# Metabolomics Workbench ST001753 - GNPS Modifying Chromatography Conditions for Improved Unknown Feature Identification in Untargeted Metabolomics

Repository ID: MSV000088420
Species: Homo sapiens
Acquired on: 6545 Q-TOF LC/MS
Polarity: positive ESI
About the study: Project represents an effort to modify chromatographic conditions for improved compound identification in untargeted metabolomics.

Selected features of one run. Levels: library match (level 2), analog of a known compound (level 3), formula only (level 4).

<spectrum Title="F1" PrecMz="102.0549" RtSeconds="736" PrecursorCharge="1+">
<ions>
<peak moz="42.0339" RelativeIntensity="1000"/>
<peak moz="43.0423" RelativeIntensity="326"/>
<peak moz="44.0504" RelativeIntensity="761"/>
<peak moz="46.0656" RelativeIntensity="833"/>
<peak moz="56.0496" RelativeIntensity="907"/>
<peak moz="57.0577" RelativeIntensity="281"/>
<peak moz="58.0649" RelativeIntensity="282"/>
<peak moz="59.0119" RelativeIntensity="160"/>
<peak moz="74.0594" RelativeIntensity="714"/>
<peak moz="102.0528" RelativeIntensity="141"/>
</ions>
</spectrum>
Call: Ion C4H8NO2+, likely [M+H]+ of C4H7NO2; structure open.
Structure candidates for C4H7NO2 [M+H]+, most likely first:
3-(dimethylamino)oxiran-2-one, CN(C)C1OC1=O 10%
1-methylaziridine-2-carboxylic acid, CN1CC1C(=O)O 7%
other 83%
Annotated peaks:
42.0339 C2H4N+ (loss of C2H4O2)
44.0504 C2H6N+ (loss of C2H2O2)
46.0656 C2H8N+ (loss of C2O2)
56.0496 C3H6N+ (loss of CH2O2)
58.0649 C3H8N+ (loss of CO2)
59.0119 C2H3O2+ (loss of C2H5N)
74.0594 C3H8NO+ (loss of CO)

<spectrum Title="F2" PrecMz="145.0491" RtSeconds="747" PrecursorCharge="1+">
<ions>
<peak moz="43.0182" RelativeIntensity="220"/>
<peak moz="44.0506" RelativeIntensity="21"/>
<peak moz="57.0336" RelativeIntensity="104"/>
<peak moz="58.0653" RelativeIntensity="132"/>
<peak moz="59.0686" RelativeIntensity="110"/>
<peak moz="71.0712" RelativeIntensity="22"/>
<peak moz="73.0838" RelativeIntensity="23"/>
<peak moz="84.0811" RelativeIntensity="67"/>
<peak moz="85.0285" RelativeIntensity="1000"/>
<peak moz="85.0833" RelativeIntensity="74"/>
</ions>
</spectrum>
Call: Ion formula C6H9O4+; adduct and structure open.
Annotated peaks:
43.0182 C2H3O+ (loss of C4H6O3)
57.0336 C3H5O+ (loss of C3H4O3)
85.0285 C4H5O2+ (loss of C2H4O2)

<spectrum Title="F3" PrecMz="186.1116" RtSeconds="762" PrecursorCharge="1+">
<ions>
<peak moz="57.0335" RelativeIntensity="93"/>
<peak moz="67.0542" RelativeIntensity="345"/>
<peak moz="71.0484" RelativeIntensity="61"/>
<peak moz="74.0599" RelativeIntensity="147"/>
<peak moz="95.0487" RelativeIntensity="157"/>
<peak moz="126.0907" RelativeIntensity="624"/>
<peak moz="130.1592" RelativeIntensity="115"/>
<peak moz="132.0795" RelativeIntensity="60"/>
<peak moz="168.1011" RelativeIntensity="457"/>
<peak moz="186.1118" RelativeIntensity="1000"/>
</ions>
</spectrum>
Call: Ion formula C9H16NO3+; adduct and structure open.
Annotated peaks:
57.0335 C3H5O+ (loss of C6H11NO2)
67.0542 C5H7+ (loss of C4H9NO3)
71.0484 C4H7O+ (loss of C5H9NO2)
74.0599 C3H8NO+ (loss of C6H8O2)
95.0487 C6H7O+ (loss of C3H9NO2)
126.0907 C7H12NO+ (loss of C2H4O2)
132.0795 C9H10N+ (loss of 3 H2O)
168.1011 C9H14NO2+ (loss of H2O)
186.1118 C9H16NO3+ precursor

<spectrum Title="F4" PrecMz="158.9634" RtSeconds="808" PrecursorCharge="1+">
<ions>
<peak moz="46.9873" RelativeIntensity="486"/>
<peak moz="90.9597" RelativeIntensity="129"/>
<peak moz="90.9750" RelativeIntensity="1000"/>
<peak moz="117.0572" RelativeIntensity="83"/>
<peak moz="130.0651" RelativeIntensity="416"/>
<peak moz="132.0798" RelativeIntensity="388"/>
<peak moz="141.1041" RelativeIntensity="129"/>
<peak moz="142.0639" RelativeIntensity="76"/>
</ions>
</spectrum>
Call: No confident match or formula.

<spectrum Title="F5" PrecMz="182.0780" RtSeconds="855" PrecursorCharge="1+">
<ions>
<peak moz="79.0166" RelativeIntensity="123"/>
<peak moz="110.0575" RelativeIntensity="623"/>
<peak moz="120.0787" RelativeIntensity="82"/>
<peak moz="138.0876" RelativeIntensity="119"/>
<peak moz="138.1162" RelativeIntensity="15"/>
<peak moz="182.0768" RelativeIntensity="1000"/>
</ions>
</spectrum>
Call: Ion C7H13NNaO3+, likely [M+Na]+ of C7H13NO3; structure open. Class: Carboxylic acids and derivatives.
Annotated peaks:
110.0575 C4H9NNaO+ (loss of C3H4O2)
120.0787 C6H11NNa+ (loss of CH2O3)
138.0876 C6H13NNaO+ (loss of CO2)
182.0768 C7H13NNaO3+ precursor

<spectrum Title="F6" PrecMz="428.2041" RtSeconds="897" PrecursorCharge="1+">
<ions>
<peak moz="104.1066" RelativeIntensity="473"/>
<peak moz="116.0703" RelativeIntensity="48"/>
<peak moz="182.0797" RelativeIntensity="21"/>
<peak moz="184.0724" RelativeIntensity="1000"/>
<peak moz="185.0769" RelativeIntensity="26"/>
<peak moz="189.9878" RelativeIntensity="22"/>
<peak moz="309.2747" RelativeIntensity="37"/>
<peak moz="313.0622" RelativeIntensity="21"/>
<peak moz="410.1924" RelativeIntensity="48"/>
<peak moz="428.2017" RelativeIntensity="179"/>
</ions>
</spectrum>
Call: [M+H]+ of LPC 9:1;O2, C17H34NO9P.
Annotated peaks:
104.1066 C5H14NO+
116.0703 C5H10NO2+
184.0724 C5H15NO4P+
410.1924 C17H33NO8P+ (loss of H2O)
428.2017 C17H35NO9P+ precursor

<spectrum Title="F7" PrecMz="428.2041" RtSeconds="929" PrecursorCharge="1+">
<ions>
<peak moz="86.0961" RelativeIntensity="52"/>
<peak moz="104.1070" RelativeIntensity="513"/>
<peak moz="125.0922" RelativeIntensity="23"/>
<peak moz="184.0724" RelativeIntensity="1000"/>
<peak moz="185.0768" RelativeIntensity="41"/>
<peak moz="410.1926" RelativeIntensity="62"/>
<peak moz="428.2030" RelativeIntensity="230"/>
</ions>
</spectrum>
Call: [M+H]+ of LPC 9:1;O2, C17H34NO9P.
Annotated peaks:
86.0961 C5H12N+
104.1070 C5H14NO+
184.0724 C5H15NO4P+
410.1926 C17H33NO8P+ (loss of H2O)
428.2030 C17H35NO9P+ precursor

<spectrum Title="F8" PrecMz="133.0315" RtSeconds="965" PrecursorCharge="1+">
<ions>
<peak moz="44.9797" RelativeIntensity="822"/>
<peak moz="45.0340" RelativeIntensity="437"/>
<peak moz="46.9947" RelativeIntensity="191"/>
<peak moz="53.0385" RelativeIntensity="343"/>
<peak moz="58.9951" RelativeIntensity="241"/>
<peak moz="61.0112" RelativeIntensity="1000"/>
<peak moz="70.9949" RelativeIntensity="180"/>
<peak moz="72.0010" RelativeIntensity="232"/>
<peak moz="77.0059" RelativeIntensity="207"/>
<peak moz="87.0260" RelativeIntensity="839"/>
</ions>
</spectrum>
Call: Ion C5H9O2S+, likely [M+H]+ of C5H8O2S; structure open.
Structure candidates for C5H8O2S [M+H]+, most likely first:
3-methylsulfanyloxolan-2-one, CSC1CCOC1=O 23%
other 77%
Annotated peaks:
44.9797 CHS+ (loss of C4H8O2)
45.0340 C2H5O+ (loss of C3H4OS)
46.9947 CH3S+ (loss of C4H6O2)
53.0385 C4H5+ (loss of CH4O2S)
58.9951 C2H3S+ (loss of C3H6O2)
61.0112 C2H5S+ (loss of C3H4O2)
70.9949 C3H3S+ (loss of C2H6O2)
77.0059 C2H5OS+ (loss of C3H4O)
87.0260 C4H7S+ (loss of CH2O2)

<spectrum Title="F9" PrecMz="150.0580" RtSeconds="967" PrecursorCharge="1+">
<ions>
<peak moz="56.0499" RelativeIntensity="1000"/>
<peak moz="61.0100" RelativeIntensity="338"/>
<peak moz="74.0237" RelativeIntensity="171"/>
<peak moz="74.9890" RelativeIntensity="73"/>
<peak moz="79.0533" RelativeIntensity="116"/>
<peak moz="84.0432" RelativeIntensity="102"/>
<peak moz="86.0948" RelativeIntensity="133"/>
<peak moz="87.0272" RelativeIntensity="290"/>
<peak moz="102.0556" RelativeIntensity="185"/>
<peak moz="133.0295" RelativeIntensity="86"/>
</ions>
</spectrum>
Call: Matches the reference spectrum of Methionine. Formula C5H11NO2S, ion [M+H]+, structure CSCCC(N)C(=O)O. Belongs to Organic acids and derivatives / Carboxylic acids and derivatives.
Annotated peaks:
56.0499 C3H6N+ (loss of C2H6O2S)
61.0100 C2H5S+ (loss of C3H7NO2)
74.0237 C2H4NO2+ (loss of C3H8S)
74.9890 C2H3OS+ (loss of C3H9NO)
84.0432 C4H6NO+ (loss of CH6OS)
87.0272 C4H7S+ (loss of CH5NO2)
102.0556 C4H8NO2+ (loss of CH4S)

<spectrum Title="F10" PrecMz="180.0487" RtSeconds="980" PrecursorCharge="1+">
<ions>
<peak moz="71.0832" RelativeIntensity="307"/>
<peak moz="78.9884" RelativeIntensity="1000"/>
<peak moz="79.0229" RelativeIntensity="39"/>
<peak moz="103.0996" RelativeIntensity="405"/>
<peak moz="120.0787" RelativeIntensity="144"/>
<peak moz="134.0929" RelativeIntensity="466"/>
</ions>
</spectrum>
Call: No annotation.

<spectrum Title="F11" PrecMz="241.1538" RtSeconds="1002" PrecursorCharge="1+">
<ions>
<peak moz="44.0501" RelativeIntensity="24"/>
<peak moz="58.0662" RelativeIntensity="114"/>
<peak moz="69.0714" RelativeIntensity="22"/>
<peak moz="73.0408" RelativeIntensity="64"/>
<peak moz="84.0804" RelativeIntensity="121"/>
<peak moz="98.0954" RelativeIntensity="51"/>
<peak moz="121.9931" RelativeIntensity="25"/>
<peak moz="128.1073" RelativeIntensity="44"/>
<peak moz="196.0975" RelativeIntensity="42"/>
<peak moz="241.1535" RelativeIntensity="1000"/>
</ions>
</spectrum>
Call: Ion formula C12H21N2O3+; adduct and structure open. Class: Carboxylic acids and derivatives.
Structure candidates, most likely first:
N,N-dimethyl-prolyl-proline, C[N+]1(C)CCCC1C(=O)N1CCCC1C(=O)O as [M]+ 30%
CN(C)CCC=CC(=O)N1CCCC1C(=O)O as [M+H]+ (in silico) 3%
other 67%
Annotated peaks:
44.0501 C2H6N+ (loss of C10H15NO3)
58.0662 C3H8N+ (loss of C9H13NO3)
73.0408 C2H5N2O+ (loss of C10H16O2)
84.0804 C5H10N+ (loss of C7H11NO3)
98.0954 C6H12N+ (loss of C6H9NO3)
128.1073 C7H14NO+ (loss of C5H7NO2)
196.0975 C10H14NO3+ (loss of C2H7N)
241.1535 C12H21N2O3+ precursor

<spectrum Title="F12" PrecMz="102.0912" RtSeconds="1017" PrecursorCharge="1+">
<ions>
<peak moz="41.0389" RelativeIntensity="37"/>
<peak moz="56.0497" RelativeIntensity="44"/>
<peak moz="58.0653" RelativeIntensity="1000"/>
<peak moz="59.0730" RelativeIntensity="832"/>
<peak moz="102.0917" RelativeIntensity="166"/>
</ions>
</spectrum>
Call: Best structure, with high confidence: Glycine betaine aldehyde, C[N+](C)(C)CC=O (C5H12NO, [M]+).
Structure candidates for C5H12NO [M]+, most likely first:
Glycine betaine aldehyde, C[N+](C)(C)CC=O 94%
other 6%
Annotated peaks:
56.0497 C3H6N+ (loss of C2H6O)
58.0653 C3H8N+ dimethyliminium
102.0917 C5H12NO+ precursor

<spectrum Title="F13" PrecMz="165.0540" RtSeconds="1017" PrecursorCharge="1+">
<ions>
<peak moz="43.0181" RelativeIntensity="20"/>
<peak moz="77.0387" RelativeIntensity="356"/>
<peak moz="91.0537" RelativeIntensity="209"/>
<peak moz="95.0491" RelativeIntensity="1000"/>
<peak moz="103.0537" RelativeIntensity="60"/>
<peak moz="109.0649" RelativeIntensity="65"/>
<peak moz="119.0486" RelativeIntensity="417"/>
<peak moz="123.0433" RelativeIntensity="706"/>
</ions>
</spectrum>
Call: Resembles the [M+H-H2O]+ spectrum of Tropic acid (O=C(O)C(CO)c1ccccc1, m/z 149.0597); the precursor differs by +O. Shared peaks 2, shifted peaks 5. Ion formula C9H9O3+. Reads as an extra oxygen (hydroxylated or oxidized form). The formula is firmer than the structure.
Annotated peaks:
77.0387 C6H5+ (loss of C3H4O3)
91.0537 C7H7+ (loss of C2H2O3)
95.0491 C6H7O+ (loss of C3H2O2)
103.0537 C8H7+ (loss of CH2O3)
109.0649 C7H9O+ (loss of C2O2)
119.0486 C8H7O+ (loss of CH2O2)
123.0433 C7H7O2+ (loss of C2H2O)

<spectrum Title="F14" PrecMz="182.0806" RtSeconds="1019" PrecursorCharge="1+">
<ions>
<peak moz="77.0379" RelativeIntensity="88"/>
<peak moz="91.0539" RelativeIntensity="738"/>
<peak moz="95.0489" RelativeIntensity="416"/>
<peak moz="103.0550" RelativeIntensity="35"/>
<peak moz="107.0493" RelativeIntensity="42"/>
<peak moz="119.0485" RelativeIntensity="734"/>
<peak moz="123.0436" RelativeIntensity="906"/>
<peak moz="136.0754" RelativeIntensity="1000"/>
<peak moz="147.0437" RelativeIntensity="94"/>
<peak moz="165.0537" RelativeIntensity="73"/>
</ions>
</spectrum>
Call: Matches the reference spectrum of Tyrosine. Formula C9H11NO3, ion [M+H]+, structure c1cc(CC(N)C(=O)O)ccc1O. Belongs to Carboxylic acids and derivatives.
Annotated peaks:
91.0539 C7H7+ benzyl/tropylium
95.0489 C6H7O+ (piece *c1ccc(O)cc1)
103.0550 C8H7+ (loss of CH5NO3)
119.0485 C8H7O+ (loss of CH5NO2)
123.0436 C7H7O2+ (loss of C2H5NO)
136.0754 C8H10NO+ tyrosine immonium
147.0437 C9H7O2+ (loss of H2O + NH3)

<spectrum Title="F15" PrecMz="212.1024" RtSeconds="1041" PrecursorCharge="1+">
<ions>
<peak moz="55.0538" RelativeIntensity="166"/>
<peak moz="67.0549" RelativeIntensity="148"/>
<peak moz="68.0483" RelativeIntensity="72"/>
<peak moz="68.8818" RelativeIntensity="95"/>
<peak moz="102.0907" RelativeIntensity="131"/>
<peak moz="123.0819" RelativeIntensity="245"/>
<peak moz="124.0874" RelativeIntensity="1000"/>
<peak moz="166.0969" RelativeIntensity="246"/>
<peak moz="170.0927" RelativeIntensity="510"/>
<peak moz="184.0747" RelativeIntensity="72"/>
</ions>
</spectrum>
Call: Ion C9H14N3O3+, likely [M+H]+ of C9H13N3O3; structure open. Class: Carboxylic acids and derivatives.
Structure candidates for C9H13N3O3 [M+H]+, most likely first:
N-Acetyl-1-methyl-histidine, CC(=O)NC(Cc1cn(C)cn1)C(=O)O 10%
other 90%
Annotated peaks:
55.0538 C4H7+ (loss of C5H7N3O3)
67.0549 C5H7+ (loss of C4H7N3O3)
68.0483 C4H6N+ (loss of C5H8N2O3)
102.0907 C5H12NO+ (loss of C4H2N2O2)
123.0819 C8H11O+ (loss of CH3N3O2)
124.0874 C6H10N3+ (loss of C3H4O3)
166.0969 C8H12N3O+ (loss of CH2O2)
170.0927 C7H12N3O2+ (loss of C2H2O)

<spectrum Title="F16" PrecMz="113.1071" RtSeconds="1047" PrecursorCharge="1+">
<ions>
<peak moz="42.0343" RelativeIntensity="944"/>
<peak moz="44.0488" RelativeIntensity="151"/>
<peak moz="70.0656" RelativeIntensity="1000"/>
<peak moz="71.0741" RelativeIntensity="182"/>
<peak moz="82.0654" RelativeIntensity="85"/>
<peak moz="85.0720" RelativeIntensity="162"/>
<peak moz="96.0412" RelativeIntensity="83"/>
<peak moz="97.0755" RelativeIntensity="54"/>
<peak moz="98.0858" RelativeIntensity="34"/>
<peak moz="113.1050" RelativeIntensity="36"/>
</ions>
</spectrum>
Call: Ion formula C6H13N2+; adduct and structure open.
Annotated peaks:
42.0343 C2H4N+ (loss of C4H9N)
44.0488 C2H6N+ (loss of C4H7N)
70.0656 C4H8N+ (loss of C2H5N)
82.0654 C5H8N+ (loss of CH5N)
97.0755 C5H9N2+ (loss of CH4)

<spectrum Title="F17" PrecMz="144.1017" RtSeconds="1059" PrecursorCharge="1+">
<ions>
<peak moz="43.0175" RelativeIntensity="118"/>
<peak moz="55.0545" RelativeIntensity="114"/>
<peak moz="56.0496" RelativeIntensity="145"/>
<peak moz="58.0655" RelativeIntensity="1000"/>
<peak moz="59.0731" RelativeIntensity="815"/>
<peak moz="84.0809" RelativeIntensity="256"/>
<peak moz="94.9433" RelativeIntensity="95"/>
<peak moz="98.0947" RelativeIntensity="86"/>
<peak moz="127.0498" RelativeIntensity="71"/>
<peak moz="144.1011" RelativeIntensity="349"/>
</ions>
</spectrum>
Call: Ion formula C7H14NO2+; adduct and structure open.
Structure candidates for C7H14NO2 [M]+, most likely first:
trimethyl-(2-oxooxolan-3-yl)azanium, C[N+](C)(C)C1CCOC1=O 15%
4-(trimethylammonio)but-2-enoate, C[N+](C)(C)CC=CC(=O)O 7%
other 78%
Annotated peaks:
43.0175 C2H3O+ (loss of C5H11NO)
55.0545 C4H7+ (loss of C3H7NO2)
56.0496 C3H6N+ (loss of C4H8O2)
58.0655 C3H8N+ (loss of C4H6O2)
84.0809 C5H10N+ (loss of C2H4O2)
144.1011 C7H14NO2+ precursor

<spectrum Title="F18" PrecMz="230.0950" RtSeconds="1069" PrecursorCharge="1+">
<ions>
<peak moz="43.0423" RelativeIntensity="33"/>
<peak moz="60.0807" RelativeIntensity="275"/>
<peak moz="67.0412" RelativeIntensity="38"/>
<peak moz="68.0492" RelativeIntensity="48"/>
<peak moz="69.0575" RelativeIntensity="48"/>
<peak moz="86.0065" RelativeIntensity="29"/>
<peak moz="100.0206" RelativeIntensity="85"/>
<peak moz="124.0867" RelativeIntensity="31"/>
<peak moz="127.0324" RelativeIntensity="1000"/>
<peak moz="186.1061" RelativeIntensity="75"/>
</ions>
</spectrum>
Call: C9H15N3O2S, seen as [M+H]+. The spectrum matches Ergothioneine, C[N+](C)(C)C(Cc1cnc([S-])[nH]1)C(=O)O (MSI level 2). Class: Carboxylic acids and derivatives.
Annotated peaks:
60.0807 C3H10N+ protonated trimethylamine
68.0492 C4H6N+ (loss of C5H10N2O2S)
86.0065 C3H4NS+ (loss of C6H12N2O2)
100.0206 C4H6NS+ (loss of C5H10N2O2)
127.0324 C5H7N2S+ (loss of C4H9NO2)
186.1061 C8H16N3S+ (loss of CO2)

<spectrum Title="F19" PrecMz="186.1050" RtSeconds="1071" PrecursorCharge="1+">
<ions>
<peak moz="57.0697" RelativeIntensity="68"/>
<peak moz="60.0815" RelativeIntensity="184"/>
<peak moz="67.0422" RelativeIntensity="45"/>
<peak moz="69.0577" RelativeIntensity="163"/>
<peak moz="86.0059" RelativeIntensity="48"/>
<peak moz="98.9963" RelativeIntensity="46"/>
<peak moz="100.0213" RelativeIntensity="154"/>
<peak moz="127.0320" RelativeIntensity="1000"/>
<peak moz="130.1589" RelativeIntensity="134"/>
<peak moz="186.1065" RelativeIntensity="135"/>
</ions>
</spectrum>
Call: Ion formula C8H16N3S+; adduct and structure open. Possibly formed in the source.
Annotated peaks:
57.0697 C4H9+ (loss of C4H7N3S)
60.0815 C3H10N+ (loss of C5H6N2S)
86.0059 C3H4NS+ (loss of C5H12N2)
100.0213 C4H6NS+ (loss of C4H10N2)
127.0320 C5H7N2S+ (loss of C3H9N)
186.1065 C8H16N3S+ precursor

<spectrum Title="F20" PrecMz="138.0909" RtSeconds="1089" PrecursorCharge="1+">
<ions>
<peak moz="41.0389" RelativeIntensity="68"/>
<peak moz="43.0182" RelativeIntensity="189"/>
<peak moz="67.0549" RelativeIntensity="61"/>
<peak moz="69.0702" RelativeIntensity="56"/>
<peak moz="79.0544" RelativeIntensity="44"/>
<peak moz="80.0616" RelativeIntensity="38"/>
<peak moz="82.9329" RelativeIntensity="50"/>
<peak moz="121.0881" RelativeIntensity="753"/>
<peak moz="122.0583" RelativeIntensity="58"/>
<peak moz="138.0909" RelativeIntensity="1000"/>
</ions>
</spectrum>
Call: Ion formula C8H12NO+; adduct and structure open.
Structure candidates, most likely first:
2,4,6-Trimethylpyridine 1-oxide, Cc1cc(C)[n+]([O-])c(C)c1 as [M+H]+ 17%
1-hydroxy-3,4,5-trimethylpyridin-1-ium, Cc1c[n+](O)cc(C)c1C as [M]+ 9%
1-hydroxy-2,3,4-trimethylpyridin-1-ium, Cc1cc[n+](O)c(C)c1C as [M]+ 9%
1-hydroxy-2,3,6-trimethylpyridin-1-ium, Cc1ccc(C)[n+](O)c1C as [M]+ 8%
2,4,5-trimethyl-1-oxidopyridin-1-ium, Cc1cc(C)[n+]([O-])cc1C as [M+H]+ 4%
other 53%
Annotated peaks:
41.0389 C3H5+ (loss of C5H7NO)
43.0182 C2H3O+ (loss of C6H9N)
67.0549 C5H7+ (loss of C3H5NO)
69.0702 C5H9+ (loss of C3H3NO)
79.0544 C6H7+ (loss of C2H5NO)
138.0909 C8H12NO+ precursor

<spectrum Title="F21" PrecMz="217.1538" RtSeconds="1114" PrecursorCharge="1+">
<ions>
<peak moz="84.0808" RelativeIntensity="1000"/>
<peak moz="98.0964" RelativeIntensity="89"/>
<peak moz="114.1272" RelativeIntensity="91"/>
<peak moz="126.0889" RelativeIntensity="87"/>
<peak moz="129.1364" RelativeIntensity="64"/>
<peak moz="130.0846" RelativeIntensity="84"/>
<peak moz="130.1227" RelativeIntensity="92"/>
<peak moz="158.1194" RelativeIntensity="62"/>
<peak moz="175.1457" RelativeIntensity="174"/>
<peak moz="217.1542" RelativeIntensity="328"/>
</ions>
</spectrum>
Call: Ion C10H21N2O3+, likely [M+H]+ of C10H20N2O3; structure open. Class: Carboxylic acids and derivatives.
Structure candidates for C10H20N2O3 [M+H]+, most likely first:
N2-acetyl,N6,N6-dimethyllysine, CC(=O)NC(CCCCN(C)C)C(=O)O 53%
other 47%
Annotated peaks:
84.0808 C5H10N+ (loss of C5H11NO3)
98.0964 C6H12N+ (loss of C4H9NO3)
114.1272 C7H16N+ (loss of C3H5NO3)
130.1227 C7H16NO+ (loss of C3H5NO2)
217.1542 C10H21N2O3+ precursor

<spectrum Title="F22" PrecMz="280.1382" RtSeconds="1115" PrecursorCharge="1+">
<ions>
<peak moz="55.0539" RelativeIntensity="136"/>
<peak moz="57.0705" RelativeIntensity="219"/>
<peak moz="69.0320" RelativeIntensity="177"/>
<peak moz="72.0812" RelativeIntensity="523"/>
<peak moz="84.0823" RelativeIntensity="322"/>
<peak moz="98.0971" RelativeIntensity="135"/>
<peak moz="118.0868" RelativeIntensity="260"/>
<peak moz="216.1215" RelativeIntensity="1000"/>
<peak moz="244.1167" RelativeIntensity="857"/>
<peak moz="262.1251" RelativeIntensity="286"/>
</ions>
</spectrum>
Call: Ion C11H22NO7+, likely [M+H]+ of C11H21NO7; structure open. Class: Carboxylic acids and derivatives.
Structure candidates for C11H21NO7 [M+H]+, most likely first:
CC(C)C(NCC(=O)C(O)C(O)C(O)CO)C(=O)O 10%
N-(1-Deoxy-1-fructosyl)valine, CC(C)C(NCC1(O)OC(CO)C(O)C1O)C(=O)O 8%
N-(1-deoxy-fructopyranos-1-yl)-valine betaine, CC(C)C(NCC1(O)OCC(O)C(O)C1O)C(=O)O 3%
other 79%
Annotated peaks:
55.0539 C4H7+
57.0705 C4H9+
69.0320 C4H5O+
72.0812 C4H10N+
98.0971 C6H12N+ (loss of C5H10O7)
118.0868 C5H12NO2+ (loss of C6H10O5)
216.1215 C10H18NO4+ (loss of CH2O2 + H2O)
244.1167 C11H18NO5+ (loss of 2 H2O)

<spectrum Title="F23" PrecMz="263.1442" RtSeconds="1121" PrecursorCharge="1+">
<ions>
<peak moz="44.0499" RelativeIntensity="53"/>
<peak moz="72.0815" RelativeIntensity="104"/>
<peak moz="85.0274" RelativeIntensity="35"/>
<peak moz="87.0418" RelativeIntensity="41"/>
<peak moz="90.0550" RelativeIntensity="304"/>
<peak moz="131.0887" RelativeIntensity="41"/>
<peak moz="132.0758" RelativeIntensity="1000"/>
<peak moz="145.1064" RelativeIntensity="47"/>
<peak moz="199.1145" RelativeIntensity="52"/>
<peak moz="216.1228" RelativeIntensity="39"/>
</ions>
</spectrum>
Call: Ion formula C8H19N6O4+; adduct and structure open. Class: Carboxylic acids and derivatives.
Annotated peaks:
44.0499 C2H6N+
72.0815 C4H10N+ (loss of C4H9N5O4)
90.0550 C3H8NO2+ (loss of C5H11N5O2)
132.0758 C4H10N3O2+ (loss of C4H9N3O2)

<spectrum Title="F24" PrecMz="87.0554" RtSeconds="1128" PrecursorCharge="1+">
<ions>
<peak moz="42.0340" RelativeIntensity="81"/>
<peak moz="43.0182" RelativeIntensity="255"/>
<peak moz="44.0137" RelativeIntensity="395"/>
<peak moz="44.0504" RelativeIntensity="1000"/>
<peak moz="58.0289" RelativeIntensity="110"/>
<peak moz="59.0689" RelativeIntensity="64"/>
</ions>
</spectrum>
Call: Ion C3H7N2O+, likely [M+H]+ of C3H6N2O; structure open.
Structure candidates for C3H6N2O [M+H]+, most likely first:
1-methyl-1,3-diazetidin-2-one, CN1CNC1=O 18%
2-Imidazolidinone, O=C1NCCN1 11%
other 71%
Annotated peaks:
42.0340 C2H4N+ (loss of CH3NO)
43.0182 C2H3O+ (loss of CH4N2)
44.0137 CH2NO+ (loss of C2H5N)
44.0504 C2H6N+ (loss of HNCO)
58.0289 C2H4NO+ (loss of CH3N)

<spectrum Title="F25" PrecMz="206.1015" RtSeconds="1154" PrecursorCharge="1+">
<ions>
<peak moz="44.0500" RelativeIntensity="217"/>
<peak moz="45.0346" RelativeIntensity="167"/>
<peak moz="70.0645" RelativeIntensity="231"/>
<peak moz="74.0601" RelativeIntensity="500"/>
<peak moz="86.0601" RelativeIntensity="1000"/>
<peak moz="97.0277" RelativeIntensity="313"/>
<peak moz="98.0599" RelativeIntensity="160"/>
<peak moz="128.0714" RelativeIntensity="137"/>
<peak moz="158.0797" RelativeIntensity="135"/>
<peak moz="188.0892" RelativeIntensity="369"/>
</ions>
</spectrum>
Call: Ion formula C8H16NO5+; adduct and structure open.
Annotated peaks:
44.0500 C2H6N+ (loss of C6H10O5)
45.0346 C2H5O+ (loss of C6H11NO4)
70.0645 C4H8N+ (loss of C4H8O5)
74.0601 C3H8NO+ (loss of C5H8O4)
86.0601 C4H8NO+ (loss of C4H8O4)
97.0277 C5H5O2+ (loss of C3H11NO3)
98.0599 C5H8NO+ (loss of C3H8O4)
128.0714 C6H10NO2+ (loss of C2H6O3)
158.0797 C7H12NO3+ (loss of CH4O2)

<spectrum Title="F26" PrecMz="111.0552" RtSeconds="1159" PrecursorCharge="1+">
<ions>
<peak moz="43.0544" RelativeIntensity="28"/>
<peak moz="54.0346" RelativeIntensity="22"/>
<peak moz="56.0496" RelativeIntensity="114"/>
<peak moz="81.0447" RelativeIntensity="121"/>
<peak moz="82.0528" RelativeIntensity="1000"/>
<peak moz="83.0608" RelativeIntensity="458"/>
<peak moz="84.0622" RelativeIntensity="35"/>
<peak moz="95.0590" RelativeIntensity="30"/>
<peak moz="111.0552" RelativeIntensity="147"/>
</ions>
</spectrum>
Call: Ion formula C5H7N2O+; adduct and structure open. Class: Azoles. Possibly formed in the source.
Annotated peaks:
56.0496 C3H6N+ (loss of C2HNO)
81.0447 C4H5N2+ (loss of CH2O)
83.0608 C4H7N2+ (loss of CO)
111.0552 C5H7N2O+ precursor

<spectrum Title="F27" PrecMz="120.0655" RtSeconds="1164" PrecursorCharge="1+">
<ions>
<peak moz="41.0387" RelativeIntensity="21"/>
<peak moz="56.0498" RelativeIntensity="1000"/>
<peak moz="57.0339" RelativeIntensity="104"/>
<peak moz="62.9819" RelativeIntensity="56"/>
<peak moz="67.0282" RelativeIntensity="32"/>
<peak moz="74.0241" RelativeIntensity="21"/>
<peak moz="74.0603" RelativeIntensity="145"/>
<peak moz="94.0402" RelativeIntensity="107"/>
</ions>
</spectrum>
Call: Ion C4H10NO3+, likely [M+H]+ of C4H9NO3; structure open. Class: Carboxylic acids and derivatives.
Structure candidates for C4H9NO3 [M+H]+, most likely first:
threonine, CC(O)C(N)C(=O)O 37%
3-amino-3-hydroxy-2-methylpropanoic acid, CC(C(=O)O)C(N)O 6%
2-hydroxy-4-aminobutanoate, NCCC(O)C(=O)O 4%
Homoserine, NC(CCO)C(=O)O 4%
other 49%
Annotated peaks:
56.0498 C3H6N+ (loss of CH2O2 + H2O)
57.0339 C3H5O+ (loss of CH5NO2)
74.0603 C3H8NO+ (loss of CH2O2)

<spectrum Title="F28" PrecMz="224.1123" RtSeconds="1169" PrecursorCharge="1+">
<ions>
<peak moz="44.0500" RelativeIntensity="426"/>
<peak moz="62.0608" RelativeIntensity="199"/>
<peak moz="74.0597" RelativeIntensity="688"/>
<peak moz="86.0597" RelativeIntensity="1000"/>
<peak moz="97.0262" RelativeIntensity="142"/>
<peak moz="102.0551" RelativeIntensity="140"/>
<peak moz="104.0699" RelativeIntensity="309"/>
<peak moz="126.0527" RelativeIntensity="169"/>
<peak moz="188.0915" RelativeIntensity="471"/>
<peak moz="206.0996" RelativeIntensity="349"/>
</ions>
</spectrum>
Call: Ion C8H18NO6+, likely [M+H]+ of C8H17NO6; structure open.
Annotated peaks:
44.0500 C2H6N+ (loss of C6H12O6)
62.0608 C2H8NO+ (loss of C6H10O5)
74.0597 C3H8NO+ (loss of C5H10O5)
86.0597 C4H8NO+ (loss of C4H10O5)
102.0551 C4H8NO2+ (loss of C4H10O4)
104.0699 C4H10NO2+ (loss of C4H8O4)
188.0915 C8H14NO4+ (loss of 2 H2O)

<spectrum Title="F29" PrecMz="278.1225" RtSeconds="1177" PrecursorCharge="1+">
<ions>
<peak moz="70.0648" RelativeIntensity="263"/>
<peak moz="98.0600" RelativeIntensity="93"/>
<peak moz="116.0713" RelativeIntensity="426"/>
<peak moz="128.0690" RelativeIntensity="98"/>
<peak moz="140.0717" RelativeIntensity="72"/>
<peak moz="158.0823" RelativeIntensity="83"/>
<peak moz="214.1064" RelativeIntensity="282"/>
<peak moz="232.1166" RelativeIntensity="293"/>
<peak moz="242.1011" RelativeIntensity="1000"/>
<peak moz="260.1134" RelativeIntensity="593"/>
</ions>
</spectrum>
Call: Ion C11H20NO7+, likely [M+H]+ of C11H19NO7; structure open. Class: Carboxylic acids and derivatives.
Structure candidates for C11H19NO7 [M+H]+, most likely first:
N-(1-Deoxy-1-fructosyl)proline, O=C(O)C1CCCN1CC1(O)OC(CO)C(O)C1O 26%
O=C(O)C1CCCN1CC1(O)OCC(O)C(O)C1O 16%
O=C(OCC1OC(O)C(O)C(O)C1O)C1CCCN1 4%
O=CC(O)C(O)C(O)C(O)CN1CCCC1C(=O)O (in silico) 4%
other 50%
Annotated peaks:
70.0648 C4H8N+
98.0600 C5H8NO+ (loss of C6H12O6)
116.0713 C5H10NO2+ (loss of C6H10O5)
128.0690 C6H10NO2+ (loss of C5H10O5)
140.0717 C7H10NO2+ (loss of C4H10O5)
158.0823 C7H12NO3+ (loss of C4H8O4)
214.1064 C10H16NO4+ (loss of CH2O2 + H2O)
232.1166 C10H18NO5+ (loss of CH2O2)
242.1011 C11H16NO5+ (loss of 2 H2O)
260.1134 C11H18NO6+ (loss of H2O)

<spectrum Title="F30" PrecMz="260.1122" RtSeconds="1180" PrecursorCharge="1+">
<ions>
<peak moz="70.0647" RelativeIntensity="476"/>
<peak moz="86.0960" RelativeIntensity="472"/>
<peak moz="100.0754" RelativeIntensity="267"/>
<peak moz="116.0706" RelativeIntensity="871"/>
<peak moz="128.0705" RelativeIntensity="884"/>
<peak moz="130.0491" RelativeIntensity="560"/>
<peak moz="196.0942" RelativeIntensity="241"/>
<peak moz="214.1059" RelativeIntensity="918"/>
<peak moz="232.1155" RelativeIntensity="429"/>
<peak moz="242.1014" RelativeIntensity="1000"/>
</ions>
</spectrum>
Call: Ion formula C11H18NO6+; adduct and structure open. Class: Carboxylic acids and derivatives.
Annotated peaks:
70.0647 C4H8N+ (loss of C7H10O6)
86.0960 C5H12N+ (loss of C6H6O6)
100.0754 C5H10NO+ (loss of C6H8O5)
116.0706 C5H10NO2+ (loss of C6H8O4)
128.0705 C6H10NO2+ (loss of C5H8O4)
130.0491 C5H8NO3+ (loss of C6H10O3)
214.1059 C10H16NO4+ (loss of CH2O2)
242.1014 C11H16NO5+ (loss of H2O)

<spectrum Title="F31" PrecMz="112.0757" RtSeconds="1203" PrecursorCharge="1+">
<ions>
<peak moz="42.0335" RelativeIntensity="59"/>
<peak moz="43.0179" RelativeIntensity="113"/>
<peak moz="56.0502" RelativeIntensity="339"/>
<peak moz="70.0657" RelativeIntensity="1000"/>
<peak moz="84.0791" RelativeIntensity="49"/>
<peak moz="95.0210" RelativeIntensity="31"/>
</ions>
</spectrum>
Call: Ion C6H10NO+, likely [M+H]+ of C6H9NO; structure open.
Structure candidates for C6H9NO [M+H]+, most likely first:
Cc1nc(C)c(C)o1 10%
N-methyl-N-prop-2-ynylacetamide, C#CCN(C)C(C)=O 5%
other 85%
Annotated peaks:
42.0335 C2H4N+ (loss of C4H6O)
43.0179 C2H3O+ (loss of C4H7N)
56.0502 C3H6N+ (loss of C3H4O)
70.0657 C4H8N+ (loss of C2H2O)

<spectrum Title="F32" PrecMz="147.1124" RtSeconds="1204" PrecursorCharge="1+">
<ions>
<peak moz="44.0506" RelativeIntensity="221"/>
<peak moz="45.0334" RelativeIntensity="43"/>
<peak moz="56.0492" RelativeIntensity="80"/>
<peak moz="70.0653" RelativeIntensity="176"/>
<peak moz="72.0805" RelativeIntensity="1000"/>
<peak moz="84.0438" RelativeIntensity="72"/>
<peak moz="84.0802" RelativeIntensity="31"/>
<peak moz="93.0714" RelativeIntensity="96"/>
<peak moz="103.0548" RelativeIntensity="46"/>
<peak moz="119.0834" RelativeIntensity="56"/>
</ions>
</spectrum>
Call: Ion formula C6H15N2O2+; adduct and structure open. Class: Carboxylic acids and derivatives.
Annotated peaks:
44.0506 C2H6N+ (loss of C4H9NO2)
45.0334 C2H5O+ (loss of C4H10N2O)
56.0492 C3H6N+ (loss of C3H9NO2)
70.0653 C4H8N+ (loss of C2H7NO2)
72.0805 C4H10N+ (loss of C2H5NO2)
84.0438 C4H6NO+ (loss of C2H9NO)

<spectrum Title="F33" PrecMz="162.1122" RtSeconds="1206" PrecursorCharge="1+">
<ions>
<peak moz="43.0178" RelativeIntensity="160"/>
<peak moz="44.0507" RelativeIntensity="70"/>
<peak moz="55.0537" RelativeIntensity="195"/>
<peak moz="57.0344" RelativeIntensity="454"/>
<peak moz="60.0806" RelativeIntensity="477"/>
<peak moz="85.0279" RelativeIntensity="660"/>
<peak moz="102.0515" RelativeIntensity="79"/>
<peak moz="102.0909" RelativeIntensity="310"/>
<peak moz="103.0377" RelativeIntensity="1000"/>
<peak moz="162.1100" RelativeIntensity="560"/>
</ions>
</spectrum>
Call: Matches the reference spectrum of Carnitine. Formula C7H16NO3, ion [M]+, structure C[N+](C)(C)CC(O)CC(=O)O. Class: Organic nitrogen compounds / Organonitrogen compounds.
Annotated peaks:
43.0178 C2H3O+ (loss of C5H13NO2)
44.0507 C2H6N+ (loss of C5H10O3)
57.0344 C3H5O+ (loss of C4H11NO2)
60.0806 C3H10N+ protonated trimethylamine
85.0279 C4H5O2+ acylcarnitine marker
102.0909 C5H12NO+ (loss of C2H4O2)
103.0377 C4H7O3+ (piece *CC(O)CC(=O)O)

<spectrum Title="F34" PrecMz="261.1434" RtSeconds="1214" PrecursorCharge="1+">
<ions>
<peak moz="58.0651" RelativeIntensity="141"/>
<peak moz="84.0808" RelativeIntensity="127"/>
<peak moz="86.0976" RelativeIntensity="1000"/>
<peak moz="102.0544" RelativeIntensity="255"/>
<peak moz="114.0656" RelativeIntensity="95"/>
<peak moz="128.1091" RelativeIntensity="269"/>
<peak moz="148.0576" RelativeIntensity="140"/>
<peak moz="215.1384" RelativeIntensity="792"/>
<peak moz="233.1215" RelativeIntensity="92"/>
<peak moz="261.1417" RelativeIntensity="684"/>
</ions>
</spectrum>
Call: Ion C11H21N2O5+, likely [M+H]+ of C11H20N2O5; structure open. Class: Carboxylic acids and derivatives.
Annotated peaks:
58.0651 C3H8N+
84.0808 C5H10N+ (loss of C6H11NO5)
86.0976 C5H12N+ (loss of C6H9NO5)
102.0544 C4H8NO2+ (loss of C7H13NO3)
215.1384 C10H19N2O3+ (loss of CH2O2)
261.1417 C11H21N2O5+ precursor

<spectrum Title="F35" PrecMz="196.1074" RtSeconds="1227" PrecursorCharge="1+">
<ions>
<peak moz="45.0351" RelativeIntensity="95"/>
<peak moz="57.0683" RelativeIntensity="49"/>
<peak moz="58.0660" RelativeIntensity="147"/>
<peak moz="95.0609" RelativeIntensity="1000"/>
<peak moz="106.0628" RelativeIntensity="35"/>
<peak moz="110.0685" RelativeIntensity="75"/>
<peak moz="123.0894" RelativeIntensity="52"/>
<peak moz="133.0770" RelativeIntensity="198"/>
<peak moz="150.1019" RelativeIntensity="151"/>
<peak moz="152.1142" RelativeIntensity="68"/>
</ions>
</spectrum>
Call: Ion C9H14N3O2+, likely [M+H]+ of C9H13N3O2; structure open.
Annotated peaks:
58.0660 C3H8N+ (loss of C6H6N2O2)
95.0609 C5H7N2+ (loss of C4H7NO2)
133.0770 C8H9N2+ (loss of CH5NO2)
150.1019 C8H12N3+ (loss of CH2O2)

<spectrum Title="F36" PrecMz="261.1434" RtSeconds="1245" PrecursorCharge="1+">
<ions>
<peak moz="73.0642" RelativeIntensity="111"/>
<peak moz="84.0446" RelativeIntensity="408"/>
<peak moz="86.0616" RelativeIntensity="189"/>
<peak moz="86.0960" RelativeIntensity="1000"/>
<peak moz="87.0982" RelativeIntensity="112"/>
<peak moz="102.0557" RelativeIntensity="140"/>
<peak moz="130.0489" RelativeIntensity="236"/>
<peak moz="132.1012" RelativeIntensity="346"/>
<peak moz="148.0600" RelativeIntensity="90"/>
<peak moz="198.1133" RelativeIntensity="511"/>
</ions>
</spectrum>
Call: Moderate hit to gamma-Glutamylleucine, CC(C)CC(NC(=O)CCC(N)C(=O)O)C(=O)O; C11H20N2O5 as [M+H]+. The formula is firmer than the structure. Class: Organic acids and derivatives / Carboxylic acids and derivatives.
Annotated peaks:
84.0446 C4H6NO+ (loss of C7H15NO4)
86.0960 C5H12N+ (loss of C6H9NO5)
102.0557 C4H8NO2+ (loss of C7H13NO3)
130.0489 C5H8NO3+ (loss of C6H13NO2)
132.1012 C6H14NO2+ (loss of C5H7NO3)
198.1133 C10H16NO3+ (loss of CH5NO2)

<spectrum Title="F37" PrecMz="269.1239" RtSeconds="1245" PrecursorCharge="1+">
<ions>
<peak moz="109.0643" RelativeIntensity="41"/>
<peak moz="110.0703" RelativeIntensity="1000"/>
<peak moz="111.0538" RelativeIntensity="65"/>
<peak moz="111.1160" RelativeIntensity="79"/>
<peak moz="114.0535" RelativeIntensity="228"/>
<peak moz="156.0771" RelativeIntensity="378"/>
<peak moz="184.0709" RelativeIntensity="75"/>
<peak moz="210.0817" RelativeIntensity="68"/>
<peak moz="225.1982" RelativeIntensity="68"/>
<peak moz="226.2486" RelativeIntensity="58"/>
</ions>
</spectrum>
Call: [M+H]+ of C11H16N4O4. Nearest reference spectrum N-Acetyl-L-carnosine, CC(=O)NCCC(=O)NC(Cc1cnc[nH]1)C(=O)O; the fit is partial, so an isomer is as likely. Compound class: Organic acids and derivatives / Peptidomimetics.
Annotated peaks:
110.0703 C5H8N3+ (loss of C6H9NO4)
156.0771 C6H10N3O2+ (loss of C5H7NO2)

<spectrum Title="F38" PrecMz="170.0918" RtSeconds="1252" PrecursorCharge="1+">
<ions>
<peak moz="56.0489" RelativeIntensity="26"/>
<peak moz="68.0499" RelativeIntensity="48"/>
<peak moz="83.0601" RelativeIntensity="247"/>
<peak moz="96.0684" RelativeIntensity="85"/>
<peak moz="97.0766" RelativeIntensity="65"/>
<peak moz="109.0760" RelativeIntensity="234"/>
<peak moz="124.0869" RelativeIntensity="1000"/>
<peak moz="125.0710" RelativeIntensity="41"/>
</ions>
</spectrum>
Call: 1-Methyl-L-histidine, Cn1cnc(CC(N)C(=O)O)c1 or a close isomer (C7H11N3O2, [M+H]+). Class: Carboxylic acids and derivatives.
Structure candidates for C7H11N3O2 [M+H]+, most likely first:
1-Methyl-L-histidine, Cn1cnc(CC(N)C(=O)O)c1 44%
other 56%
Annotated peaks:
68.0499 C4H6N+ (loss of C3H6N2O2)
83.0601 C4H7N2+ (loss of C3H5NO2)
97.0766 C5H9N2+ (loss of C2H3NO2)
109.0760 C6H9N2+ (loss of CH3NO2)
124.0869 C6H10N3+ (loss of CH2O2)
125.0710 C6H9N2O+ (loss of CH3NO)
